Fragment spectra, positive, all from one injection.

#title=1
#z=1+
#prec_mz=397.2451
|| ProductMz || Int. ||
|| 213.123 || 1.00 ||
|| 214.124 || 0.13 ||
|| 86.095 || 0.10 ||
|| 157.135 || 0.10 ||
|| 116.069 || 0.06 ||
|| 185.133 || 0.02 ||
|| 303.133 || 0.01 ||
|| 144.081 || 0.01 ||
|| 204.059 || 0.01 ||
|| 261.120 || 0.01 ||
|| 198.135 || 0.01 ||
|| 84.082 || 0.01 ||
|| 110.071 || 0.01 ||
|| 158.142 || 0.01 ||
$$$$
C19H33N4O5+; most likely C19H32N4O5 as [M+H]+. No structure assigned. Likely class: Polypeptides. Retention time: 85 s.
Peak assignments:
213.123: C10H17N2O3+
116.069: C5H10NO2+
86.095: C5H12N+
Chance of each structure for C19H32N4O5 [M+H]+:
0.06 CCC(C)C(N)C(=O)NC(C)C(=O)N1CCCC1C(=O)N1CCCC1C(=O)O (in silico)
0.06 CC(C)CC(N)C(=O)NC(C)C(=O)N1CCCC1C(=O)N1CCCC1C(=O)O (in silico)
0.88 other

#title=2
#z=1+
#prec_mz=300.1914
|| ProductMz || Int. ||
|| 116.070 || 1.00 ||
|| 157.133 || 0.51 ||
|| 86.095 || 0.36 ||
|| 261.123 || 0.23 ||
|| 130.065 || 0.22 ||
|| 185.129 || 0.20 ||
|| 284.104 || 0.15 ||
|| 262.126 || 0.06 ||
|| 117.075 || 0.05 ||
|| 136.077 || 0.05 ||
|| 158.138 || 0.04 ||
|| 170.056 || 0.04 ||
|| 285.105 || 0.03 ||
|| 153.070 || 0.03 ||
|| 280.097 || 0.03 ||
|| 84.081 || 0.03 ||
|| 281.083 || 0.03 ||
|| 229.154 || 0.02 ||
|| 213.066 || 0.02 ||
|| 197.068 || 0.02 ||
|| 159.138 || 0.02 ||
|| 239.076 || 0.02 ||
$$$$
C14H26N3O4+; most likely C14H25N3O4 as [M+H]+. No structure assigned. Retention time: 91 s.
Peak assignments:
185.129: C9H17N2O2+
157.133: C8H17N2O+
136.077: C8H10NO+
130.065: C9H8N+
116.070: C5H10NO2+
86.095: C5H12N+

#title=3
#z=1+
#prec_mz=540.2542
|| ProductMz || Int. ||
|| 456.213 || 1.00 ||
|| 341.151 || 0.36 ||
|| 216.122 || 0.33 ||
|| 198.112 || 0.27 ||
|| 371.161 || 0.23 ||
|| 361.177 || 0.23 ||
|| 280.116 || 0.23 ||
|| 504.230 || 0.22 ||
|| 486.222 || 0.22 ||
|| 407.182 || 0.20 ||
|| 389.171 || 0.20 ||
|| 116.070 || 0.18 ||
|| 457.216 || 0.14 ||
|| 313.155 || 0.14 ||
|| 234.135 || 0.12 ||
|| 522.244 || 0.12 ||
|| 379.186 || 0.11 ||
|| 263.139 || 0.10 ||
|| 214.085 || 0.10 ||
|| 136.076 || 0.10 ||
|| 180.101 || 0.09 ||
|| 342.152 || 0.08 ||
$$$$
C25H38N3O10+; most likely C25H37N3O10 as [M+H]+. No structure assigned. Retention time: 100 s.
Peak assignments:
522.244: C25H36N3O9+ (H2O lost)
504.230: C25H34N3O8+ (2 H2O lost)
486.222: C25H32N3O7+ (3 H2O lost)
456.213: C24H30N3O6+ (CH8O4 lost)
407.182: C20H27N2O7+
389.171: C20H25N2O6+
313.155: C18H21N2O3+
263.139: C14H19N2O3+
234.135: C10H20NO5+
216.122: C10H18NO4+
214.085: C13H12NO2+
198.112: C10H16NO3+
180.101: C10H14NO2+
136.076: C8H10NO+
116.070: C5H10NO2+
Chance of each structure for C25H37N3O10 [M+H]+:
0.14 CC(C)C(NCC(=O)C(O)C(O)C(O)CO)C(=O)NC(Cc1ccc(O)cc1)C(=O)N1CCCC1C(=O)O (in silico)
0.03 CC(C)C(NC(=O)C(Cc1ccc(O)cc1)NCC(=O)C(O)C(O)C(O)CO)C(=O)N1CCCC1C(=O)O (in silico)
0.83 other

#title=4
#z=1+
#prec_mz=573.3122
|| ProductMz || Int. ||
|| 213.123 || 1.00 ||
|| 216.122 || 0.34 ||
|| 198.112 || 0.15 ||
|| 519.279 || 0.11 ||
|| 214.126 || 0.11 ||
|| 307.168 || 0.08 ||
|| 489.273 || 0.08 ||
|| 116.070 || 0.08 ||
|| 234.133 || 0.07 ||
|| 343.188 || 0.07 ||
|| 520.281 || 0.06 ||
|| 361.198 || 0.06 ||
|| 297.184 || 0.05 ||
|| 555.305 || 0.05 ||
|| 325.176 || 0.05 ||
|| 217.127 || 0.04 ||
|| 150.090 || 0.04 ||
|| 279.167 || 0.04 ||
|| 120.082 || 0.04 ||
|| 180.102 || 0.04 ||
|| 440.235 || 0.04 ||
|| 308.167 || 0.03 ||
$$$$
C26H45N4O10+; most likely C26H44N4O10 as [M+H]+. No structure assigned. Retention time: 117 s.
Peak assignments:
555.305: C26H43N4O9+ (H2O lost)
520.281: C23H42N3O10+ (C3H3N lost)
519.279: C26H39N4O7+ (3 H2O lost)
489.273: C25H37N4O6+ (CH8O4 lost)
343.188: C16H27N2O6+
325.176: C16H25N2O5+
307.168: C21H23O2+
297.184: C20H25O2+
279.167: C10H23N4O5+
234.133: C10H20NO5+
216.122: C10H18NO4+
213.123: C10H17N2O3+
198.112: C10H16NO3+
116.070: C5H10NO2+

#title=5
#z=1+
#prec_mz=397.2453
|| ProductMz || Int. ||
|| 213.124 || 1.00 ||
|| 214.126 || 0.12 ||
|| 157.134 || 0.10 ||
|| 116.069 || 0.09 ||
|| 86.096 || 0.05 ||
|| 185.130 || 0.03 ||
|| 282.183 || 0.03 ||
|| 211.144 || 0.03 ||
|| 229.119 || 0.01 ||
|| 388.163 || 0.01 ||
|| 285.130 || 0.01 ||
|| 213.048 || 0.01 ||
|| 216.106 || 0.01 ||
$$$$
C19H33N4O5+; most likely C19H32N4O5 as [M+H]+. No structure assigned. Likely class: Polypeptides. Retention time: 119 s.
Peak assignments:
213.124: C10H17N2O3+
157.134: C8H17N2O+
116.069: C5H10NO2+
86.096: C5H12N+
Chance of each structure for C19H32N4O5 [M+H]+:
0.06 CCC(C)C(N)C(=O)NC(C)C(=O)N1CCCC1C(=O)N1CCCC1C(=O)O (in silico)
0.06 CC(C)CC(N)C(=O)NC(C)C(=O)N1CCCC1C(=O)N1CCCC1C(=O)O (in silico)
0.88 other

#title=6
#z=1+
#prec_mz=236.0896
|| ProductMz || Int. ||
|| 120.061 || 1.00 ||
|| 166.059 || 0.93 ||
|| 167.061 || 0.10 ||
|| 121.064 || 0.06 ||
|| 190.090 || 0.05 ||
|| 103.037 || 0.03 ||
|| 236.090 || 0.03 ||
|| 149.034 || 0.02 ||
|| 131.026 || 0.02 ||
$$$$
Ion C10H13F3NO2+; neutral C10H12F3NO2, RDBE 4; structure open. Retention time: 171 s.
Peak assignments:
236.090: precursor
120.061: C5H8F2N+

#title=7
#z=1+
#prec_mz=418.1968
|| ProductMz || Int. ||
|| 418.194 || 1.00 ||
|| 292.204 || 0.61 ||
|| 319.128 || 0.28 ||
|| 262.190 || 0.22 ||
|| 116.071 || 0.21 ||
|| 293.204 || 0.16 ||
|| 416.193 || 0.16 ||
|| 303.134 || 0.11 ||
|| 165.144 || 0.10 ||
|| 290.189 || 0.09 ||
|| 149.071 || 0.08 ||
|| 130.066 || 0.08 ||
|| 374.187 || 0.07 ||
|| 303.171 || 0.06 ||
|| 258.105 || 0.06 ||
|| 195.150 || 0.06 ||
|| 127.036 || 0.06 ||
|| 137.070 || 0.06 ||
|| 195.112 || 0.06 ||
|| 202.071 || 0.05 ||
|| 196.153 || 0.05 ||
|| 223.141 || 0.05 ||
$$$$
Composition C19H29N3NaO6+; not identified further. This ion alone may not settle the call. Retention time: 180 s.
Peak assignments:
418.194: precursor
303.171: C17H23N2O3+
303.134: C16H19N2O4+
258.105: C8H17N3NaO5+
223.141: C10H20N2NaO2+
202.071: C8H12NO5+
195.150: C11H19N2O+
149.071: C8H9N2O+
137.070: C7H9N2O+
116.071: C5H10NO2+

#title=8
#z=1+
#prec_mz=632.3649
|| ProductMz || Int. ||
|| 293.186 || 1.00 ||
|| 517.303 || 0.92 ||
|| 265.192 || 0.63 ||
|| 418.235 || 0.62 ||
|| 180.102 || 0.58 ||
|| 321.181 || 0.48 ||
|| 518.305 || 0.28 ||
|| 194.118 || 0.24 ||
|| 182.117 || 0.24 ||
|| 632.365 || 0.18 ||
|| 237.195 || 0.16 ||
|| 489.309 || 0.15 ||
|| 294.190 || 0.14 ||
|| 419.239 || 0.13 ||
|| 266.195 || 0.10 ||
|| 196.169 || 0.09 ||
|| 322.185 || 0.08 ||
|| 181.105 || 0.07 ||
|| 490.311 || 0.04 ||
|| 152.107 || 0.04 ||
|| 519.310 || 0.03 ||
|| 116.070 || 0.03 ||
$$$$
C32H50N5O8+; most likely C32H49N5O8 as [M+H]+. No structure assigned. Retention time: 188 s.
Peak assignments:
632.365: precursor
517.303: C27H41N4O6+
418.235: C22H32N3O5+
293.186: C16H25N2O3+
265.192: C15H25N2O2+
237.195: C14H25N2O+
196.169: C12H22NO+
194.118: C11H16NO2+
182.117: C10H16NO2+
180.102: C10H14NO2+
152.107: C9H14NO+

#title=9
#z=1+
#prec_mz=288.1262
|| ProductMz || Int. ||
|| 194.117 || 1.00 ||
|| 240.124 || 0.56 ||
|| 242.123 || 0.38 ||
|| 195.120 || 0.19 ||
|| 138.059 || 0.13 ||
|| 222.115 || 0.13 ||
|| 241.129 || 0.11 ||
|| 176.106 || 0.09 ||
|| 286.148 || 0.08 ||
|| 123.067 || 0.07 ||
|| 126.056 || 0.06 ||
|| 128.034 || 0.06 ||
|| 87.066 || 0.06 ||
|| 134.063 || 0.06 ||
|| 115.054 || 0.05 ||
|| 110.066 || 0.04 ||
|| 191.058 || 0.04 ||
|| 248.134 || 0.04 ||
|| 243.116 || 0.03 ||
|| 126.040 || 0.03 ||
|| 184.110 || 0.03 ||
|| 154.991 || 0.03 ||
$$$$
C13H22NO4S+; most likely C13H21NO4S as [M+H]+. No structure assigned. Likely class: Carboxylic acids and derivatives. Retention time: 191 s.
Peak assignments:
240.124: C12H18NO4+ (CH4S lost)
222.115: C9H20NO3S+ (C4H2O lost)
194.117: C11H16NO2+ (C2H6O2S lost)
176.106: C11H14NO+
138.059: C4H12NO2S+
134.063: C5H12NOS+
128.034: C5H6NO3+
115.054: C9H7+

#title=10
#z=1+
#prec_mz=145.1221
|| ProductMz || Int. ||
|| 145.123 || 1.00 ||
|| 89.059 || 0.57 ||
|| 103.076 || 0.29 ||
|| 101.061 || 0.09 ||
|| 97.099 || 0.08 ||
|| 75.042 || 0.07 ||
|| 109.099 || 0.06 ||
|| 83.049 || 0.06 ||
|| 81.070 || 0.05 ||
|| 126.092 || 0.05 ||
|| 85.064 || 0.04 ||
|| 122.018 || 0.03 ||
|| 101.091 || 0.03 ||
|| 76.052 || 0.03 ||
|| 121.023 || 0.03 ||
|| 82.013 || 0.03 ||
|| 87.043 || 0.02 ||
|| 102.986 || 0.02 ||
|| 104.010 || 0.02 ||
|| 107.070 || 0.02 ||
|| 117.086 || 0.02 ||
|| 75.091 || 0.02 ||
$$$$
C8H17O2+; most likely C8H16O2 as [M+H]+. No structure assigned. Retention time: 209 s.
Peak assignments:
145.123: precursor
103.076: C5H11O2+ (C3H6 lost)
101.061: C5H9O2+ (C3H8 lost)
87.043: C4H7O2+ (C4H10 lost)
85.064: C5H9O+ (C3H8O lost)
83.049: C5H7O+ (C3H10O lost)
81.070: C6H9+ (C2H8O2 lost)
Chance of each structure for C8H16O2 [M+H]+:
0.23 octanoate, CCCCCCCC(=O)O
0.05 6-Methylheptanoic acid, CC(C)CCCCC(=O)O
0.04 Methyl heptanoate, CCCCCCC(=O)OC
0.68 other

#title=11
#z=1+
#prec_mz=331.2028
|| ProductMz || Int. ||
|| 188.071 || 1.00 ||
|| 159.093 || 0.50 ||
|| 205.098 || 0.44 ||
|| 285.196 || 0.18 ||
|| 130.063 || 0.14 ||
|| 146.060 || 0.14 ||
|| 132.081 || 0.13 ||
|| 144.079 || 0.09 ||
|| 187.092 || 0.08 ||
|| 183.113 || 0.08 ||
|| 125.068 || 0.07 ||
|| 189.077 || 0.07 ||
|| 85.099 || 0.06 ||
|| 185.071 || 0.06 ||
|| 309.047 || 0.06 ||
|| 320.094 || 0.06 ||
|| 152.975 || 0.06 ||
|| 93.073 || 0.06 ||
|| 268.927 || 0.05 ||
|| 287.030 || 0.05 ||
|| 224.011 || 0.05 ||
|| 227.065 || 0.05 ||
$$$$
[M+H]+ of C19H26N2O3. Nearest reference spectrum Trp-C8:0, CCCCCCCC(=O)NC(Cc1c[nH]c2ccccc12)C(=O)O; the fit is partial, so an isomer is as likely. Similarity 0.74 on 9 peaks. Retention time: 222 s.
Peak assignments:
285.196: C18H25N2O+ (CH2O2 lost)
205.098: C11H13N2O2+
188.071: C11H10NO2+
159.093: C10H11N2+
146.060: C9H8NO+
132.081: C9H10N+

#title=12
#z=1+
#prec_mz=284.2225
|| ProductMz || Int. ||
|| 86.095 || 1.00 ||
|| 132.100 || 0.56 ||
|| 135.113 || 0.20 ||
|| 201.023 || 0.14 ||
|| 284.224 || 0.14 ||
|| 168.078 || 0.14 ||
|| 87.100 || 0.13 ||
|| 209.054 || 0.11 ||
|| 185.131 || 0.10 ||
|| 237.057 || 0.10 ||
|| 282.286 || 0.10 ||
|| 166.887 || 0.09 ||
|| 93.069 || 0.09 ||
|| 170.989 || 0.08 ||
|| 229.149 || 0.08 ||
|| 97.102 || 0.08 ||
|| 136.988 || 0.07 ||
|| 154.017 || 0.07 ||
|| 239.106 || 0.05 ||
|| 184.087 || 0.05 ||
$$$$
C16H30NO3+; most likely C16H29NO3 as [M+H]+. No structure assigned. Retention time: 245 s.
Peak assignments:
284.224: precursor
185.131: C14H17+ (C2H13NO3 lost)
132.100: C6H14NO2+
97.102: C7H13+
93.069: C7H9+
86.095: C5H12N+

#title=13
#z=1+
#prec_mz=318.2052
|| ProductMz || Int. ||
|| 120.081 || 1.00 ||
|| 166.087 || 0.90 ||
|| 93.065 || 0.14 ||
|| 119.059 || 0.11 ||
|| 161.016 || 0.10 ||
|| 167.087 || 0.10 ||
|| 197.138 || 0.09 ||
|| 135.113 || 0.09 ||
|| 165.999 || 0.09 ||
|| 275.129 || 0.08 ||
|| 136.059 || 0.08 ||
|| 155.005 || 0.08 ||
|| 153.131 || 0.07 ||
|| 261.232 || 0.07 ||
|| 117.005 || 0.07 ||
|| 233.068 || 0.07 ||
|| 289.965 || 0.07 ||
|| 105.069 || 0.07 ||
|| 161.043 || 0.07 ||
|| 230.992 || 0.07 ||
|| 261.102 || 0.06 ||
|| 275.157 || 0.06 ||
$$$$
Composition C19H28NO3+; not identified further. Retention time: 247 s.
Peak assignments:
166.087: C9H12NO2+
120.081: C8H10N+
105.069: C8H9+

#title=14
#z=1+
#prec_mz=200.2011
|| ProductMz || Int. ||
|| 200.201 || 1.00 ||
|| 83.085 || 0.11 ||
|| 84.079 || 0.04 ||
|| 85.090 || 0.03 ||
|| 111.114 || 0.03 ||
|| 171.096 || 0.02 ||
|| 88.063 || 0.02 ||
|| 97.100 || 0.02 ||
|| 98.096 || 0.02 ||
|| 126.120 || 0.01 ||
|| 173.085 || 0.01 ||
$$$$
C12H26NO+; most likely C12H25NO as [M+H]+. No structure assigned. Retention time: 329 s.
Peak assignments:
200.201: precursor
98.096: C6H12N+
97.100: C7H13+
84.079: C5H10N+
83.085: C6H11+

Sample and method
Study organism: Homo sapiens
Instrument: maXis
Preparation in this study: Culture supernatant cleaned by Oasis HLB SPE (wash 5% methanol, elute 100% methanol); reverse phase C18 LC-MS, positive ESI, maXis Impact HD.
This injection: material: culture supernatant; method: C18 reverse phase, positive ESI, maXis Impact HD; medium: tryptic soy broth; extract: SPE, 100% methanol elution; strain: Clostridium cadaveris CC40 001C; setting: anaerobic
Dataset: HMP cultures full set
